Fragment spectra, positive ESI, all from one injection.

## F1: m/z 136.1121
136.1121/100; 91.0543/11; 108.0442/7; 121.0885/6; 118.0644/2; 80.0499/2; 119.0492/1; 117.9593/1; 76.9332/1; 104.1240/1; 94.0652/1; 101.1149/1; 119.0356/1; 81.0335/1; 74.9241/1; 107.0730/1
Ion formula C9H14N+; adduct and structure open. Estimated probability 1.00. RT 0.8 min.
Assigned peaks: 80.0499 = C5H6N+ loss of C4H8; 91.0543 = C7H7+ loss of C2H7N; 94.0652 = C6H8N+ loss of C3H6; 121.0885 = C8H11N+•; 136.1121 = precursor

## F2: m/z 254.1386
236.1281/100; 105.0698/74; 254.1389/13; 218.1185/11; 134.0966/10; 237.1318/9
Likely formula C13H19NO4 ([M+H]+, ion C13H20NO4+). Class: Benzene and substituted derivatives. Estimated probability 0.97. RT 0.9 min.
Assigned peaks: 105.0698 = C8H9+; 134.0966 = C9H12N+; 218.1185 = C13H16NO2+ loss of 2 H2O; 236.1281 = C13H18NO3+ loss of H2O; 254.1389 = precursor

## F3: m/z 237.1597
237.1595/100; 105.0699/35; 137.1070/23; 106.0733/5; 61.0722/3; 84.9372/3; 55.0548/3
Ion formula C13H21N2O2+; adduct and structure open. Estimated probability 0.95. RT 1.0 min.
Assigned peaks: 55.0548 = C4H7+; 105.0699 = C8H9+; 137.1070 = C8H13N2+; 237.1595 = precursor

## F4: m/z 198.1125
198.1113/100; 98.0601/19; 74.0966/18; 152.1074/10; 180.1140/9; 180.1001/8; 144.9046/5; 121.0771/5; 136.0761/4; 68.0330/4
Ion formula C10H16NO3+; adduct and structure open. Estimated probability 1.00. RT 1.1 min.
Assigned peaks: 74.0966 = C4H12N+; 98.0601 = C5H8NO+; 136.0761 = C8H10NO+ loss of C2H6O2; 152.1074 = C9H14NO+ loss of CH2O2; 198.1113 = precursor

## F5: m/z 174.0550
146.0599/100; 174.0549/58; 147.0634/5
Likely formula C10H7NO2 ([M+H]+, ion C10H8NO2+). Estimated probability 0.99. RT 1.2 min.
Candidates for C10H7NO2 [M+H]+, with the chance of each: 2-quinolinecarboxylic acid, O=C(O)c1ccc2ccccc2n1 (0.43); something else (0.57)
Assigned peaks: 146.0599 = C9H8NO+ loss of CO; 174.0549 = precursor

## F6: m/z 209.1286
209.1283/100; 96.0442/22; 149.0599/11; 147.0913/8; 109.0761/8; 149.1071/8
Ion formula C11H17N2O2+; adduct and structure open. Estimated probability 0.97. RT 1.2 min.
Assigned peaks: 96.0442 = C5H6NO+; 109.0761 = C6H9N2+; 147.0913 = C9H11N2+ loss of C2H6O2; 149.0599 = C9H9O2+ loss of C2H8N2; 149.1071 = C9H13N2+ loss of C2H4O2; 209.1283 = precursor

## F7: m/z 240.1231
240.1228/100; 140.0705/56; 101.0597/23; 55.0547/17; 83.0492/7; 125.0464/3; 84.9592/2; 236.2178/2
Ion formula C12H18NO4+; adduct and structure open. Estimated probability 0.99. RT 1.3 min.
Candidates for C12H17NO4 [M+H]+, with the chance of each: CCc1c(O)c(=O)ccn1CCCCC(=O)O (in silico) (0.17); something else (0.83)
Assigned peaks: 55.0547 = C4H7+; 83.0492 = C5H7O+; 101.0597 = C5H9O2+; 140.0705 = C7H10NO2+; 240.1228 = precursor

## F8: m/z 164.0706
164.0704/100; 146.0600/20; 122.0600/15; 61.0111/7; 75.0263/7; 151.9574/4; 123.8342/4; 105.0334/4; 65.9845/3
Ion formula C9H10NO2+; adduct and structure open. Estimated probability 0.99. RT 1.3 min.
Candidates for C9H9NO2 [M+H]+, with the chance of each: 7-Hydroxy-3,4-dihydrocarbostyril, O=C1CCc2ccc(O)cc2N1 (0.11); 5-hydroxy-3,4-dihydro-2(1h)-quinolinone, O=C1CCc2c(O)cccc2N1 (0.09); O=C1CCc2cccc(O)c2N1 (0.06); O=C1CCc2cc(O)ccc2N1 (0.05); something else (0.69)
Assigned peaks: 105.0334 = C7H5O+ loss of C2H5NO; 122.0600 = C7H8NO+ loss of C2H2O; 146.0600 = C9H8NO+ loss of H2O; 164.0704 = precursor

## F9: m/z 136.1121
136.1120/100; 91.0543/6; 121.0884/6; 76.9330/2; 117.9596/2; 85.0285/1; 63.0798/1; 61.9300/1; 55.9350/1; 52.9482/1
Ion formula C9H14N+; adduct and structure open. Estimated probability 1.00. RT 1.3 min.
Assigned peaks: 91.0543 = C7H7+ loss of C2H7N; 121.0884 = C8H11N+•; 136.1120 = precursor

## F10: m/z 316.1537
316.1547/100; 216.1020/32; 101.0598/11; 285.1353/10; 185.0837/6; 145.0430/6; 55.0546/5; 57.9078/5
Ion formula C18H22NO4+; adduct and structure open. Estimated probability 1.00. RT 1.3 min.
Assigned peaks: 55.0546 = C4H7+; 101.0598 = C5H9O2+; 185.0837 = C12H11NO+•; 216.1020 = C13H14NO2+; 285.1353 = C17H19NO3+•; 316.1547 = precursor

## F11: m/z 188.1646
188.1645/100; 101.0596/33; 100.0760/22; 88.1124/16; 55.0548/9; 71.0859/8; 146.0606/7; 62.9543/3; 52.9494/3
Likely formula C10H21NO2 ([M+H]+, ion C10H22NO2+). Estimated probability 0.97. RT 1.4 min.
Assigned peaks: 55.0548 = C4H7+; 71.0859 = C5H11+; 88.1124 = C5H14N+; 100.0760 = C5H10NO+ loss of C5H12O; 101.0596 = C5H9O2+ loss of C5H13N; 188.1645 = precursor

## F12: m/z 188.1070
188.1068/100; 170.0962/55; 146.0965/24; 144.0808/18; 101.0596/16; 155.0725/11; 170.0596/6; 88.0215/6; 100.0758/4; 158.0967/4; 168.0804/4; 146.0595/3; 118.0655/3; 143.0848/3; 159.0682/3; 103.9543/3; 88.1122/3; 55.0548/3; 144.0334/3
Ion formula C12H14NO+; adduct and structure open. Estimated probability 1.00. RT 1.5 min.
Assigned peaks: 55.0548 = C4H7+; 100.0758 = C5H10NO+ loss of C7H4; 118.0655 = C8H8N+ loss of C4H6O; 143.0848 = C11H11+ loss of CH3NO; 144.0808 = C10H10N+ loss of C2H4O; 146.0595 = C9H8NO+ loss of C3H6; 146.0965 = C10H12N+ loss of C2H2O; 155.0725 = C11H9N+•; 158.0967 = C11H12N+ loss of CH2O; 170.0962 = C12H12N+ loss of H2O; 188.1068 = precursor

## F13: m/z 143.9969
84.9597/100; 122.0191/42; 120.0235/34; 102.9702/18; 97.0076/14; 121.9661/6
No confident match or formula. RT 2.0 min.

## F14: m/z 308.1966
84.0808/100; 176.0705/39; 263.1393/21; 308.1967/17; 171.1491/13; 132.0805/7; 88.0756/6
Ion formula C16H26N3O3+; adduct and structure open. Estimated probability 0.98. RT 2.1 min.
Assigned peaks: 84.0808 = C5H10N+; 88.0756 = C4H10NO+; 132.0805 = C9H10N+; 171.1491 = C9H19N2O+; 176.0705 = C10H10NO2+; 263.1393 = C14H19N2O3+ loss of C2H7N; 308.1967 = precursor

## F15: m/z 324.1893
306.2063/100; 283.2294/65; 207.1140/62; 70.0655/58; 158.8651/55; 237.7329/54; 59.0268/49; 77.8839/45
Unassigned. RT 2.1 min.

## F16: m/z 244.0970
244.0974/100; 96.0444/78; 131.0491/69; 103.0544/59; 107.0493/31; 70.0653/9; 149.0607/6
Ion formula C14H14NO3+; adduct and structure open. Class: Phenylpropanoic acids. Estimated probability 0.94. RT 2.2 min.
Candidates for C14H14NO3 [M]+, with the chance of each: 2-(3-hydroxypyridin-1-ium-1-yl)-3-phenylpropanoate, O=C(O)C(Cc1ccccc1)[n+]1cccc(O)c1 (0.30); something else (0.70)
Assigned peaks: 70.0653 = C4H8N+; 96.0444 = C5H6NO+; 103.0544 = C8H7+; 107.0493 = C7H7O+; 131.0491 = C9H7O+; 244.0974 = precursor

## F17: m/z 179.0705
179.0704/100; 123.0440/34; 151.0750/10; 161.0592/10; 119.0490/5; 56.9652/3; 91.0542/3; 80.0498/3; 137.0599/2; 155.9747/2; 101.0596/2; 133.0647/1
Likely formula C10H10O3 ([M+H]+, ion C10H11O3+). Estimated probability 0.94. RT 2.2 min.
Candidates for C10H10O3 [M+H]+, with the chance of each: 5,6-dihydroxy-2-methyl-2,3-dihydroinden-1-one, CC1Cc2cc(O)c(O)cc2C1=O (0.18); 3-(3,4-dihydroxyphenyl)-2-methylprop-2-enal, CC(C=O)=Cc1ccc(O)c(O)c1 (0.04); 6,7-dihydroxy-3,4-dihydro-2H-naphthalen-1-one, O=C1CCCc2cc(O)c(O)cc21 (0.03); something else (0.75)
Assigned peaks: 91.0542 = C7H7+ loss of C3H4O3; 119.0490 = C8H7O+ loss of C2H4O2; 123.0440 = C7H7O2+ loss of C3H4O; 133.0647 = C9H9O+ loss of CH2O2; 137.0599 = C8H9O2+ loss of C2H2O; 151.0750 = C9H11O2+ loss of CO; 161.0592 = C10H9O2+ loss of H2O; 179.0704 = precursor

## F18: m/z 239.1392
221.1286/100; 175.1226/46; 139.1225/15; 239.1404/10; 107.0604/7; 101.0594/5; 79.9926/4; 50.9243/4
Likely formula C12H18N2O3 ([M+H]+, ion C12H19N2O3+). Class: Carboxylic acids and derivatives. Estimated probability 0.93. RT 2.2 min.
Assigned peaks: 101.0594 = C5H9O2+; 107.0604 = C6H7N2+; 139.1225 = C8H15N2+; 175.1226 = C11H15N2+ loss of CH2O2 + H2O; 221.1286 = C12H17N2O2+ loss of H2O; 239.1404 = precursor

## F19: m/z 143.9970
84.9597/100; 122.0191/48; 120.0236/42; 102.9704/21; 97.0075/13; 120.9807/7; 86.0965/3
No confident match or formula. RT 2.2 min.

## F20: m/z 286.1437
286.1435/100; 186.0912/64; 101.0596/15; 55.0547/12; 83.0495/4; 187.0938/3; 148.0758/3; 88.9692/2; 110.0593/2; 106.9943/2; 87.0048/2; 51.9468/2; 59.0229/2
Ion formula C17H20NO3+; adduct and structure open. Estimated probability 1.00. RT 2.2 min.
Assigned peaks: 55.0547 = C4H7+; 83.0495 = C5H7O+; 101.0596 = C5H9O2+; 186.0912 = C12H12NO+; 286.1435 = precursor

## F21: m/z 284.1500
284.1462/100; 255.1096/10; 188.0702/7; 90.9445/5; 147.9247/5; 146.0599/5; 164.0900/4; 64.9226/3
Not annotated. RT 2.3 min.

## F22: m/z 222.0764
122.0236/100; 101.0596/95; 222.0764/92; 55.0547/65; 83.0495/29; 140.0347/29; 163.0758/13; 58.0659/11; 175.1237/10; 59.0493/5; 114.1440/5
Level 4: C11H11NO4 | [M+H]+. RT 2.3 min.
Assigned peaks: 55.0547 = C4H7+; 58.0659 = C3H8N+; 59.0493 = C3H7O+; 83.0495 = C5H7O+; 101.0596 = C5H9O2+; 122.0236 = C6H4NO2+; 140.0347 = C6H6NO3+ loss of C5H6O; 163.0758 = C10H11O2+ loss of CHNO2; 222.0764 = precursor

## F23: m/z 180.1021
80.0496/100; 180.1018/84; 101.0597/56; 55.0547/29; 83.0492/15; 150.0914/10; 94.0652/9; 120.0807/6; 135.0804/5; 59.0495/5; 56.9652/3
Ion formula C10H14NO2+; adduct and structure open. Estimated probability 1.00. RT 2.4 min.
Candidates for C10H14NO2 [M]+, with the chance of each: carboxybutylpyridinium, O=C(O)CCCC[n+]1ccccc1 (0.29); something else (0.71)
Assigned peaks: 55.0547 = C4H7+; 59.0495 = C3H7O+; 80.0496 = C5H6N+; 83.0492 = C5H7O+ loss of C5H7NO; 94.0652 = C6H8N+ loss of C4H6O2; 101.0597 = C5H9O2+ loss of C5H5N; 120.0807 = C8H10N+ loss of C2H4O2; 135.0804 = C9H11O+ loss of CH3NO; 150.0914 = C9H12NO+ loss of CH2O; 180.1018 = precursor

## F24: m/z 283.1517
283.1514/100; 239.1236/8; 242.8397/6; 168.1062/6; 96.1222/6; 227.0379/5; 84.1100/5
No confident match or formula. RT 2.4 min.

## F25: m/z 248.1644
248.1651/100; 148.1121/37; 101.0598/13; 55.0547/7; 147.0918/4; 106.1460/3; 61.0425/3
Ion formula C15H22NO2+; adduct and structure open. Estimated probability 1.00. RT 2.4 min.
Assigned peaks: 55.0547 = C4H7+; 101.0598 = C5H9O2+; 148.1121 = C10H14N+; 248.1651 = precursor

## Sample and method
Species: Rattus norvegicus
Mass spectrometer: Q Exactive
Sample: setting: site MI; material: cecum; method: C18 reverse phase, positive mode, Q Exactive; extract: 50% MeOH
Data set: CMI - SEED - Cecum Metabolomics
Tags: rat, cecum, SEED, CMI
Accession: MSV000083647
